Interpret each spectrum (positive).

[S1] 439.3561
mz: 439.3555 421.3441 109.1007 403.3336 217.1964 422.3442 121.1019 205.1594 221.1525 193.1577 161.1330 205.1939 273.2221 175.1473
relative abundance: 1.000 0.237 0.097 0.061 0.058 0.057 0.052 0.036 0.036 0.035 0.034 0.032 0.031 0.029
ann: [C30H47O2+ (precursor)] [C30H45O+ (loss of H2O)] [C8H13+] [C30H43+ (loss of 2 H2O)] - - - - [C14H21O2+] [C13H21O+] - [C15H25+] - [C13H19+]
ID: Ion formula C30H47O2+; adduct and structure open. Likely class: Prenol lipids. Eluted at 8.9 min.

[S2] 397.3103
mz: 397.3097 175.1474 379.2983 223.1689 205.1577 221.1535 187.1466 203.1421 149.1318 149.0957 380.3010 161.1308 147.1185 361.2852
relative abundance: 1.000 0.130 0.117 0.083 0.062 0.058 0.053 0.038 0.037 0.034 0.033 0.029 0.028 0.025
ann: [C27H41O2+ (precursor)] [C13H19+] [C27H39O+ (loss of H2O)] [C14H23O2+] [C14H21O+] - [C14H19+] [C14H19O+] [C11H17+] [C10H13O+] - - - [C27H37+ (loss of 2 H2O)]
ID: Ion formula C27H41O2+; adduct and structure open. Eluted at 8.9 min.

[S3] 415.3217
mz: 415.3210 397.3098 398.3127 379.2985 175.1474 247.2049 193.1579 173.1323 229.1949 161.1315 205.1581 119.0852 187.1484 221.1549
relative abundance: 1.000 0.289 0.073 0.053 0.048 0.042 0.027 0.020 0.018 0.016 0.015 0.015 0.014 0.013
ann: [C27H43O3+ (precursor)] [C27H41O2+ (loss of H2O)] - [C27H39O+ (loss of 2 H2O)] [C13H19+] - [C13H21O+] [C13H17+] [C17H25+] - [C14H21O+] [C9H11+] - -
ID: Level 3: related to the [M+H]+ ion of 9-acetyl-17-hydroxy-10,14-dimethyl-20-oxahexacyclo[11.9.0.0<2,10>.0<4,9>.0<14, 19>.0<19,21>]docosane, CC(=O)C12CCCCC1CC1C3CC4OC45CC(O)CCC5(C)C3CCC12C, with +C2H4 (+28.0313 Da). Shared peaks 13, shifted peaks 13. Likely C27H42O3, observed as [M+H]+. Treat the relationship as a lead only. Eluted at 8.9 min.

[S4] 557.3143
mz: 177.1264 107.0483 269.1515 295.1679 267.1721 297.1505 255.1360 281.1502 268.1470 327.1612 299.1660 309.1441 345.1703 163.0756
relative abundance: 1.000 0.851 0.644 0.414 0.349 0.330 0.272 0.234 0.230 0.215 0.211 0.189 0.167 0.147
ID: No confident match or formula. Eluted at 8.9 min.

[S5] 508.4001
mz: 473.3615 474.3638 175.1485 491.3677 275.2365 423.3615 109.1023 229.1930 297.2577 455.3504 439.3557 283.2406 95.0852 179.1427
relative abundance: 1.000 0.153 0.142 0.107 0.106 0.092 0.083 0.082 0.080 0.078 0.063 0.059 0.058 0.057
ann: [C30H49O4+ (loss of H2O + NH3)] - - - [C19H31O+] - - [C17H25+] - [C30H47O3+ (loss of 2 H2O + NH3)] - - [C7H11+] [C12H19O+]
ID: Likely formula C30H50O5 ([M+NH4]+, ion C30H54NO5+). Eluted at 9.0 min.

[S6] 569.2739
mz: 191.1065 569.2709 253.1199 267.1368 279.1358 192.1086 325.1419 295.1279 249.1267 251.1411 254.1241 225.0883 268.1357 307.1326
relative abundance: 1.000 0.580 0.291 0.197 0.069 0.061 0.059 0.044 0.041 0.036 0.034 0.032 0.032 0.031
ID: No confident match or formula. Eluted at 9.1 min.

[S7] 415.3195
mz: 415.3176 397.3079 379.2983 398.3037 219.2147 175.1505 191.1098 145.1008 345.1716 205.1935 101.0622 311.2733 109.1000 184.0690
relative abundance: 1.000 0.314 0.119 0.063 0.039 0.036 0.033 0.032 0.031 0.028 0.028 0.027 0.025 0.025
ann: [C27H43O3+ (precursor)] [C27H41O2+ (loss of H2O)] [C27H39O+ (loss of 2 H2O)] - - - - [C11H13+] - [C15H25+] - - [C8H13+] -
ID: Ion formula C27H43O3+; adduct and structure open. Likely class: Steroids and steroid derivatives. Eluted at 9.3 min.
Structure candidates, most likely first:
Calcitetrol, C=C1C(=CC=C2CCCC3(C)C2CCC3C(C)CCC(O)C(C)(C)O)CC(O)CC1O as [M+H-H2O]+ 0.23
delta7-Dafachronic acid, CC(CCCC(C)C1CCC2C3=CCC4CC(=O)CCC4(C)C3CCC21C)C(=O)O as [M+H]+ 0.07
none of these 0.70

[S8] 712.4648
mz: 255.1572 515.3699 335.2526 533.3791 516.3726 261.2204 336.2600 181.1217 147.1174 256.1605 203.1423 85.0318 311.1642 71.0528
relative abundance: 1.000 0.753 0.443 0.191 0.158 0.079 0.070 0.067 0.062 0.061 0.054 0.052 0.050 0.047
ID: No annotation. Eluted at 9.3 min.

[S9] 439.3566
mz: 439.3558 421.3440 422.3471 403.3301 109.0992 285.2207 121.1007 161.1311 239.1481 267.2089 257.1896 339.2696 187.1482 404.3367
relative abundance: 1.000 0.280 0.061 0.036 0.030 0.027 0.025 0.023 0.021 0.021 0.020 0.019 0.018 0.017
ann: [C30H47O2+ (precursor)] [C30H45O+ (loss of H2O)] - - - [C20H29O+] - - - [C20H27+] [C18H25O+] - - -
ID: Ion formula C30H47O2+; adduct and structure open. Eluted at 9.3 min.
Structure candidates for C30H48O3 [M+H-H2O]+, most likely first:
niloticin, CC(CC(O)C1OC1(C)C)C1CCC2(C)C3=CCC4C(C)(C)C(=O)CCC4(C)C3CCC12C 0.17
Meliastatin 5, C=C(C)C(O)CCC(C)C1C(O)CC2(C)C3=CCC4C(C)(C)C(=O)CCC4(C)C3CCC12C 0.06
none of these 0.77

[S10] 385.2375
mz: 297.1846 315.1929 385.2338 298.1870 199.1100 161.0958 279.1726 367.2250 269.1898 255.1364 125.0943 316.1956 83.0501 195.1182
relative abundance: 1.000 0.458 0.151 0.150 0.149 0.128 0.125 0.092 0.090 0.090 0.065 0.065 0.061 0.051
ann: [C20H25O2+ (loss of C4H8O2)] [C20H27O3+ (loss of C4H6O)] [C24H33O4+ (precursor)] - [C14H15O+] [C11H13O+] [C20H23O+] [C24H31O3+ (loss of H2O)] [C19H25O+] [C17H19O2+] - - - -
ID: Ion formula C24H33O4+; adduct and structure open. Likely class: Prenol lipids. Eluted at 9.3 min.

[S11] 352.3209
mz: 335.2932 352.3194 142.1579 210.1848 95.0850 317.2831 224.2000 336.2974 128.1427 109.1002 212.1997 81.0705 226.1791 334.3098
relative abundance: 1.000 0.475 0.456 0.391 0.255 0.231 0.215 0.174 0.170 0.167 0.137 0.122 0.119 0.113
ann: [C22H39O2+ (loss of NH3)] [C22H42NO2+ (precursor)] [C9H20N+] [C13H24NO+] [C7H11+] [C22H37O+ (loss of H2O + NH3)] [C14H26NO+] - [C8H18N+] [C8H13+] [C13H26NO+] - [C13H24NO2+] [C22H40NO+ (loss of H2O)]
ID: Ion formula C22H42NO2+; adduct and structure open. Eluted at 9.4 min.

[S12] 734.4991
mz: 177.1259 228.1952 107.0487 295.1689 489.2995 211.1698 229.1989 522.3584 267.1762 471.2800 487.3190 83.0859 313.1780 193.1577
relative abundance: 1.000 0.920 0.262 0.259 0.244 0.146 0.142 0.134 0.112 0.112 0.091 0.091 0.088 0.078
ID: No confident match or formula. Eluted at 9.4 min.

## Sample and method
Organism: Euphorbia amygdaloides
Mass spectrometer: Maxis II q-TOF
Preparation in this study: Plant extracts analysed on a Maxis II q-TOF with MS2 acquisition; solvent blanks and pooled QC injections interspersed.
Title: Various plant parts
